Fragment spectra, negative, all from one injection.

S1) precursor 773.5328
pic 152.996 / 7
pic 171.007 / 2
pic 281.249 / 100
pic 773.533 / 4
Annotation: phosphatidylglycerol (or its isomer BMP); PG 18:1_18:1; C42H79O10P; [M-H]-. Chain lengths come from the fragments; sn-positions and double-bond positions are open. RT = 47 s Energy setting: 77.
Peaks: 152.996 C3H6O5P- | 281.249 C18H33O2- | 773.533 C42H78O10P- precursor

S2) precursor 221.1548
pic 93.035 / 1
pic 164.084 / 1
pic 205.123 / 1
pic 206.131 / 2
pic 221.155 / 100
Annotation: Composition C14H21O2-; not identified further. Possibly formed in the source. (p = 1.00). RT = 44 s Energy setting: 77.
Peaks: 93.035 C6H5O- | 164.084 C10H12O2-• | 205.123 C13H17O2- | 206.131 C13H18O2-• | 221.155 C14H21O2- precursor

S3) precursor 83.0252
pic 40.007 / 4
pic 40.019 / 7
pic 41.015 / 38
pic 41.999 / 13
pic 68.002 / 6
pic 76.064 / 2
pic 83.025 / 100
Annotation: Likely formula C3H4N2O ([M-H]-, ion C3H3N2O-). (p = 0.98). RT = 2 s Energy setting: 77.
Possible structures for C3H4N2O [M-H]- (probability): 0.25 N-cyanoacetamide, CC(=O)NC#N | 0.75 something else
Peaks: 40.019 C2H2N- | 41.999 CNO- | 68.002 C2N2O-• | 83.025 C3H3N2O- precursor

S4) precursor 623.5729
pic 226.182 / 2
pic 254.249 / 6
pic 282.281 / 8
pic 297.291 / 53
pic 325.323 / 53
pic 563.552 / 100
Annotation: Composition C38H75N2O4-; not identified further. (p = 0.99). RT = 41 s Energy setting: 77.
Peaks: 254.249 C16H32NO- | 282.281 C18H36NO- | 297.291 C18H37N2O- | 325.323 C20H41N2O- | 563.552 C36H71N2O2-

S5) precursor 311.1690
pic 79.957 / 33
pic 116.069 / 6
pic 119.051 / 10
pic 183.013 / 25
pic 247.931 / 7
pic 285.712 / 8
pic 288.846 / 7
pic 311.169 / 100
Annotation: Likely formula C17H28O3S ([M-H]-, ion C17H27O3S-). Likely class: Benzene and substituted derivatives. (p = 0.94). RT = 6 s Energy setting: 77.
Possible structures for C17H28O3S [M-H]- (probability): 0.14 4-undecan-3-ylbenzenesulfonic acid, CCCCCCCCC(CC)c1ccc(S(=O)(=O)O)cc1 | 0.08 4-undecan-2-ylbenzenesulfonic acid, CCCCCCCCCC(C)c1ccc(S(=O)(=O)O)cc1 | 0.78 something else
Peaks: 119.051 C8H7O- | 183.013 C8H7O3S- | 311.169 C17H27O3S- precursor

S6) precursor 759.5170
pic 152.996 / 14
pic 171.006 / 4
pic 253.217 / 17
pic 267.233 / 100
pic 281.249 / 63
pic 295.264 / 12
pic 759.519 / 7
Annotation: phosphatidylglycerol (or its isomer BMP); PG 17:1_18:1; C41H77O10P; [M-H]-. Chain lengths come from the fragments; sn-positions and double-bond positions are open. RT = 49 s Energy setting: 77.
Peaks: 152.996 C3H6O5P- | 171.006 C3H8O6P- | 253.217 C16H29O2- | 267.233 C17H31O2- | 281.249 C18H33O2- | 295.264 C19H35O2- | 759.519 C41H76O10P- precursor

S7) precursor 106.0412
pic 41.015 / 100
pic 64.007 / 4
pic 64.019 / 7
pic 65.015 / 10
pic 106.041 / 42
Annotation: Likely formula C5H5N3 ([M-H]-, ion C5H4N3-). (p = 0.90). RT = 22 s Energy setting: 77.
Possible structures for C5H5N3 [M-H]- (probability): 0.06 5-ethynyl-1H-imidazol-2-amine, C#Cc1cnc(N)[nH]1 | 0.04 CC(CC#N)=NC#N (in silico) | 0.90 something else
Peaks: 64.019 C4H2N- | 65.015 C3HN2- | 106.041 C5H4N3- precursor

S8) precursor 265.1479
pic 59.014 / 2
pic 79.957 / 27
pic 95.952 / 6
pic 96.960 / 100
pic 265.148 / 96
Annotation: [M-H]- of C12H26O4S: Dodecyl sulfate, CCCCCCCCCCCCOS(=O)(=O)O, or an isomer much like it. Likely class: Organic sulfuric acids and derivatives. (p = 0.91). RT = 46 s Energy setting: 77.
Possible structures for C12H26O4S [M-H]- (probability): 0.91 Dodecyl sulfate, CCCCCCCCCCCCOS(=O)(=O)O | 0.09 something else
Peaks: 96.960 HO4S- | 265.148 C12H25O4S- precursor

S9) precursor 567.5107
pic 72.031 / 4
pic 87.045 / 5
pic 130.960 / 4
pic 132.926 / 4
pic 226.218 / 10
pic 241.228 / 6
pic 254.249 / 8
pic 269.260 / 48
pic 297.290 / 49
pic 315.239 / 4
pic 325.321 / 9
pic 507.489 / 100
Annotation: Composition C34H67N2O4-; not identified further. Likely class: Fatty Acyls. (p = 0.96). RT = 41 s Energy setting: 77.
Peaks: 87.045 C4H7O2- | 226.218 C14H28NO- | 254.249 C16H32NO- | 269.260 C16H33N2O- | 297.290 C18H37N2O- | 325.321 C20H41N2O- | 507.489 C32H63N2O2-

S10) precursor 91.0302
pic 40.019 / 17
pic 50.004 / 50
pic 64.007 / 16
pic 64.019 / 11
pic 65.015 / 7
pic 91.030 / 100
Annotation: Composition C5H3N2-; not identified further. (p = 1.00). RT = 38 s Energy setting: 77.
Peaks: 50.004 C3N- | 64.007 C3N2-• | 64.019 C4H2N- | 65.015 C3HN2- | 91.030 C5H3N2- precursor

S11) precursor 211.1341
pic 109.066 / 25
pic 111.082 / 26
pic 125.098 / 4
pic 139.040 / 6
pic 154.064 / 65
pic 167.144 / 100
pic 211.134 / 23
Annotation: Likely formula C12H20O3 ([M-H]-, ion C12H19O3-). (p = 0.99). RT = 44 s Energy setting: 77.
Possible structures for C12H20O3 [M-H]- (probability): 0.06 2-tert-butyl-5,5-dimethyl-4-oxohex-2-enoic acid, CC(C)(C)C(=O)C=C(C(=O)O)C(C)(C)C | 0.06 3,3-bis(2-methylpropyl)oxolane-2,5-dione, CC(C)CC1(CC(C)C)CC(=O)OC1=O | 0.06 3,5-ditert-butyl-5-hydroxyfuran-2-one, CC(C)(C)C1=CC(O)(C(C)(C)C)OC1=O | 0.03 3,4-ditert-butyloxolane-2,5-dione, CC(C)(C)C1C(=O)OC(=O)C1C(C)(C)C | 0.79 something else
Peaks: 109.066 C7H9O- | 111.082 C7H11O- | 139.040 C7H7O3- | 154.064 C8H10O3-• | 167.144 C11H19O- | 211.134 C12H19O3- precursor

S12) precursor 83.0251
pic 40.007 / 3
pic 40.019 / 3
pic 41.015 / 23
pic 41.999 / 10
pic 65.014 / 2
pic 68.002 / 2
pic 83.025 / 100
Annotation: Likely formula C3H4N2O ([M-H]-, ion C3H3N2O-). (p = 0.98). RT = 39 s Energy setting: 77.
Possible structures for C3H4N2O [M-H]- (probability): 0.25 N-cyanoacetamide, CC(=O)NC#N | 0.75 something else
Peaks: 40.019 C2H2N- | 41.999 CNO- | 65.014 C3HN2- | 83.025 C3H3N2O- precursor

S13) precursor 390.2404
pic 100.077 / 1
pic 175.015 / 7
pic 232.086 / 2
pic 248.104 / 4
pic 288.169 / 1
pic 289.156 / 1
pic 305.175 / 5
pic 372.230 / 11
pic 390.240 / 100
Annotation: Likely formula C21H33N3O4 ([M-H]-, ion C21H32N3O4-). (p = 0.91). RT = 42 s Energy setting: 77.
Possible structures for C21H33N3O4 [M-H]- (probability): 0.14 CC(C)(C)C(=O)Nc1cc(NC(=O)C(C)(C)C)c(O)c(NC(=O)C(C)(C)C)c1 (in silico) | 0.06 CC(C)(C)NC(=O)c1cc(NC(=O)C(C)(C)C)c(O)c(NC(=O)C(C)(C)C)c1 | 0.03 CC(C)(C)NC(=O)c1cc(NC(=O)C(C)(C)C)cc(NC(=O)C(C)(C)C)c1O | 0.77 something else
Peaks: 100.077 C5H10NO- | 232.086 C12H12N2O3-• | 248.104 C12H14N3O3- | 289.156 C16H21N2O3- | 372.230 C21H30N3O3- | 390.240 C21H32N3O4- precursor

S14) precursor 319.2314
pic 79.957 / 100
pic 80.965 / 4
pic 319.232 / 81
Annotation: Likely formula C17H36O3S ([M-H]-, ion C17H35O3S-). (p = 0.97). RT = 46 s Energy setting: 77.
Possible structures for C17H36O3S [M-H]- (probability): 0.10 heptadecane-1-sulfonic acid, CCCCCCCCCCCCCCCCCS(=O)(=O)O | 0.90 something else
Peaks: 80.965 HO3S- | 319.232 C17H35O3S- precursor

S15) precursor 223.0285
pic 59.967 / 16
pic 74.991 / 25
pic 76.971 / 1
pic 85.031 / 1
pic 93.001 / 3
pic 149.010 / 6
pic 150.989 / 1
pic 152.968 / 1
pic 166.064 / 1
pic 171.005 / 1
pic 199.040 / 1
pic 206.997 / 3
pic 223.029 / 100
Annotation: Level 4: C7H11O6S-. RT = 41 s Energy setting: 77.
Peaks: 74.991 C2H3OS- | 93.001 C2H5O2S- | 149.010 C4H5O6- | 206.997 C6H7O6S- | 223.029 C7H11O6S- precursor

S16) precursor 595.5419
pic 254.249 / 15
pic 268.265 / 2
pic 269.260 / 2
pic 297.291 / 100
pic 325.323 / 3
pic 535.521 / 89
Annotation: Composition C36H71N2O4-; not identified further. Likely class: Fatty Acyls. (p = 1.00). RT = 40 s Energy setting: 77.
Peaks: 254.249 C16H32NO- | 297.291 C18H37N2O- | 535.521 C34H67N2O2-

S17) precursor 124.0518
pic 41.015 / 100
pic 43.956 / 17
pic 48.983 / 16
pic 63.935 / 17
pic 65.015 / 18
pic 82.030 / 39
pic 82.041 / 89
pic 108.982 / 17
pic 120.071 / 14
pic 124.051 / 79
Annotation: Composition C5H6N3O-; not identified further. (p = 1.00). RT = 11 s Energy setting: 77.
Peaks: 65.015 C3HN2- | 82.030 C4H4NO- | 82.041 C3H4N3- | 124.051 C5H6N3O- precursor

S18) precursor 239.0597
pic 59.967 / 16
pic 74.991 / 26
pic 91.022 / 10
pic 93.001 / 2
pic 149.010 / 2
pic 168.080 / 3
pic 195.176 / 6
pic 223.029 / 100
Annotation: Ion C8H15O6S-; neutral C8H16O6S, RDBE 1; structure open. RT = 44 s Energy setting: 77.
Peaks: 74.991 C2H3OS- | 91.022 C3H7OS- | 223.029 C7H11O6S-

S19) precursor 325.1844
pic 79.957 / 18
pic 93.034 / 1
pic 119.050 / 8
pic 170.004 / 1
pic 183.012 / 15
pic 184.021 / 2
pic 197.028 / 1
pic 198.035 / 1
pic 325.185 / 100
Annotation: Likely formula C18H30O3S ([M-H]-, ion C18H29O3S-). Likely class: Benzene and substituted derivatives. (p = 0.99). RT = 47 s Energy setting: 77.
Possible structures for C18H30O3S [M-H]- (probability): 0.14 4-dodecan-3-ylbenzenesulfonic acid, CCCCCCCCCC(CC)c1ccc(S(=O)(=O)O)cc1 | 0.05 2-dodecan-3-ylbenzenesulfonic acid, CCCCCCCCCC(CC)c1ccccc1S(=O)(=O)O | 0.05 4-dodecan-2-ylbenzenesulfonic acid, CCCCCCCCCCC(C)c1ccc(S(=O)(=O)O)cc1 | 0.76 something else
Peaks: 93.034 C6H5O- | 119.050 C8H7O- | 183.012 C8H7O3S- | 184.021 C8H8O3S-• | 197.028 C9H9O3S- | 325.185 C18H29O3S- precursor

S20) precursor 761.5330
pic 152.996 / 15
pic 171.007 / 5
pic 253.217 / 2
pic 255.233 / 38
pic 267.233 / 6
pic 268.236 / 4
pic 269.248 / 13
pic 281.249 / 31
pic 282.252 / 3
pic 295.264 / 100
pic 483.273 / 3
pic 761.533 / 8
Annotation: PG 16:0_19:1, C41H79O10P, [M-H]-; phosphatidylglycerol (or its isomer BMP) by its class-specific fragments. Chain lengths come from the fragments; sn-positions and double-bond positions are open. RT = 49 s Energy setting: 77.
Peaks: 152.996 C3H6O5P- | 171.007 C3H8O6P- | 255.233 C16H31O2- | 267.233 C17H31O2- | 269.248 C17H33O2- | 281.249 C18H33O2- | 295.264 C19H35O2- | 761.533 C41H78O10P- precursor

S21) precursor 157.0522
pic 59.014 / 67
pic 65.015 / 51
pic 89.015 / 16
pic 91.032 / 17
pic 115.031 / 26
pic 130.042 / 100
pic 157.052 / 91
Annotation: Likely formula C8H6N4 ([M-H]-, ion C8H5N4-). (p = 0.93). RT = 11 s Energy setting: 77.
Possible structures for C8H6N4 [M-H]- (probability): 0.05 [3-(cyanoamino)phenyl]cyanamide, N#CNc1cccc(NC#N)c1 | 0.05 [2-(cyanoamino)phenyl]cyanamide, N#CNc1ccccc1NC#N | 0.05 quinoxaline-2,3-diimine, N=C1N=c2ccccc2=NC1=N | 0.04 [4-(cyanoamino)phenyl]cyanamide, N#CNc1ccc(NC#N)cc1 | 0.81 something else
Peaks: 65.015 C3HN2- | 130.042 C7H4N3- | 157.052 C8H5N4- precursor

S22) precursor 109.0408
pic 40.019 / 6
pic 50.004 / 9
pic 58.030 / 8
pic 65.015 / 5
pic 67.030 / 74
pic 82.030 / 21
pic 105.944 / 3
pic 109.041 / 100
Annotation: Likely formula C5H6N2O ([M-H]-, ion C5H5N2O-). (p = 0.99). RT = 19 s Energy setting: 77.
Possible structures for C5H6N2O [M-H]- (probability): 0.30 N-[(Z)-2-cyanoethenyl]acetamide, CC(=O)NC=CC#N | 0.08 N-(1-cyanoethenyl)acetamide, C=C(C#N)NC(C)=O | 0.62 something else
Peaks: 40.019 C2H2N- | 50.004 C3N- | 65.015 C3HN2- | 67.030 C3H3N2- | 82.030 C4H4NO- | 109.041 C5H5N2O- precursor

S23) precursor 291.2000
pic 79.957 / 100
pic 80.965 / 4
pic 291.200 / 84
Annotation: Likely formula C15H32O3S ([M-H]-, ion C15H31O3S-). Likely class: Organic sulfonic acids and derivatives. (p = 0.98). RT = 48 s Energy setting: 77.
Possible structures for C15H32O3S [M-H]- (probability): 0.25 pentadecane-1-sulfonic acid, CCCCCCCCCCCCCCCS(=O)(=O)O | 0.75 something else
Peaks: 80.965 HO3S- | 291.200 C15H31O3S- precursor

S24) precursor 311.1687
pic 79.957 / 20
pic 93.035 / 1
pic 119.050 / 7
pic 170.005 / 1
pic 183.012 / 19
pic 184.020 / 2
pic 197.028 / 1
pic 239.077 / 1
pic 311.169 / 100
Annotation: Likely formula C17H28O3S ([M-H]-, ion C17H27O3S-). Likely class: Benzene and substituted derivatives. (p = 1.00). RT = 45 s Energy setting: 77.
Possible structures for C17H28O3S [M-H]- (probability): 0.14 4-undecan-3-ylbenzenesulfonic acid, CCCCCCCCC(CC)c1ccc(S(=O)(=O)O)cc1 | 0.08 4-undecan-2-ylbenzenesulfonic acid, CCCCCCCCCC(C)c1ccc(S(=O)(=O)O)cc1 | 0.78 something else
Peaks: 119.050 C8H7O- | 183.012 C8H7O3S- | 197.028 C9H9O3S- | 311.169 C17H27O3S- precursor

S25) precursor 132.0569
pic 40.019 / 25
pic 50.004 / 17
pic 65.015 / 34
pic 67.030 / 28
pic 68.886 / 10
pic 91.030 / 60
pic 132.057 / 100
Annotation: Likely formula C7H7N3 ([M-H]-, ion C7H6N3-). (p = 0.98). RT = 23 s Energy setting: 77.
Peaks: 40.019 C2H2N- | 50.004 C3N- | 65.015 C3HN2- | 67.030 C3H3N2- | 91.030 C5H3N2- | 132.057 C7H6N3- precursor

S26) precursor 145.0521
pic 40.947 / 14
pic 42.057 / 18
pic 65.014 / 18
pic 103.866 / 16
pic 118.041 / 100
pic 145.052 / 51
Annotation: Composition C7H5N4-; not identified further. (p = 1.00). RT = 28 s Energy setting: 77.
Peaks: 65.014 C3HN2- | 118.041 C6H4N3- | 145.052 C7H5N4- precursor

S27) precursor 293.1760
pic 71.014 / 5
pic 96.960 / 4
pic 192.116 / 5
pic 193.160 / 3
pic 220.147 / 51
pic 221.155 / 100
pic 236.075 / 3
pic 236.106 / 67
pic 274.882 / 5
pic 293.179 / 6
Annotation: Not annotated. RT = 32 s Energy setting: 77.

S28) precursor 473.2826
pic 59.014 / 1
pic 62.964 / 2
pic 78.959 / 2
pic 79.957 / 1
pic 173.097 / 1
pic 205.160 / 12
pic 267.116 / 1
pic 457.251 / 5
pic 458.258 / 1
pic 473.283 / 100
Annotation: Likely formula C28H43O4P ([M-H]-, ion C28H42O4P-). Likely class: Organic phosphoric acids and derivatives. (p = 0.96). RT = 44 s Energy setting: 77.
Possible structures for C28H43O4P [M-H]- (probability): 0.46 bis(2,4-ditert-butylphenyl) hydrogen phosphate, CC(C)(C)c1ccc(OP(=O)(O)Oc2ccc(C(C)(C)C)cc2C(C)(C)C)c(C(C)(C)C)c1 | 0.09 bis(3,5-ditert-butyl-4-hydroxyphenyl)phosphinic acid, CC(C)(C)c1cc(P(=O)(O)c2cc(C(C)(C)C)c(O)c(C(C)(C)C)c2)cc(C(C)(C)C)c1O | 0.06 CC(C)(C)CC(C)(C)c1ccc(OP(=O)(O)Oc2ccc(C(C)(C)CC(C)(C)C)cc2)cc1 | 0.03 bis(3,5-ditert-butylphenyl) hydrogen phosphate, CC(C)(C)c1cc(OP(=O)(O)Oc2cc(C(C)(C)C)cc(C(C)(C)C)c2)cc(C(C)(C)C)c1 | 0.36 something else
Peaks: 78.959 O3P- | 173.097 C12H13O- | 205.160 C14H21O- | 267.116 C14H20O3P- | 457.251 C27H38O4P- | 458.258 C27H39O4P-• | 473.283 C28H42O4P- precursor

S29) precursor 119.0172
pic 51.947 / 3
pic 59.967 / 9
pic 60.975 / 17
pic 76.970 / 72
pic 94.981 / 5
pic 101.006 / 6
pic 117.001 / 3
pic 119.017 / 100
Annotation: Tentative composition C4H7O2S-. Likely class: Sulfonyls. (p = 0.51). RT = 7 s Energy setting: 77.
Peaks: 60.975 CHOS- | 76.970 CHO2S- | 101.006 C4H5OS- | 119.017 C4H7O2S- precursor

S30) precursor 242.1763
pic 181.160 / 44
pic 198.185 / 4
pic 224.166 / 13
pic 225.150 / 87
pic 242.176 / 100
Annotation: Likely formula C13H25NO3 ([M-H]-, ion C13H24NO3-). Likely class: Fatty Acyls. (p = 1.00). RT = 41 s Energy setting: 77.
Possible structures for C13H25NO3 [M-H]- (probability): 0.17 13-amino-13-oxotridecanoic acid, NC(=O)CCCCCCCCCCCC(=O)O (in silico) | 0.83 something else
Peaks: 181.160 C12H21O- | 198.185 C12H24NO- | 224.166 C13H22NO2- | 225.150 C13H21O3- | 242.176 C13H24NO3- precursor

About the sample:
Organism: Escherichia coli
Acquired on: Thermo Orbitrap Exploris 240
Preparation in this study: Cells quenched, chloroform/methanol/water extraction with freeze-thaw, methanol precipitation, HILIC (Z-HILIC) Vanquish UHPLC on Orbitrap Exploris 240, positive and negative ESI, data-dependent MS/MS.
Sample: time: 2 h; dose: 4x MIC; material: bacterial cell pellet; strain: clinical isolate
Dataset: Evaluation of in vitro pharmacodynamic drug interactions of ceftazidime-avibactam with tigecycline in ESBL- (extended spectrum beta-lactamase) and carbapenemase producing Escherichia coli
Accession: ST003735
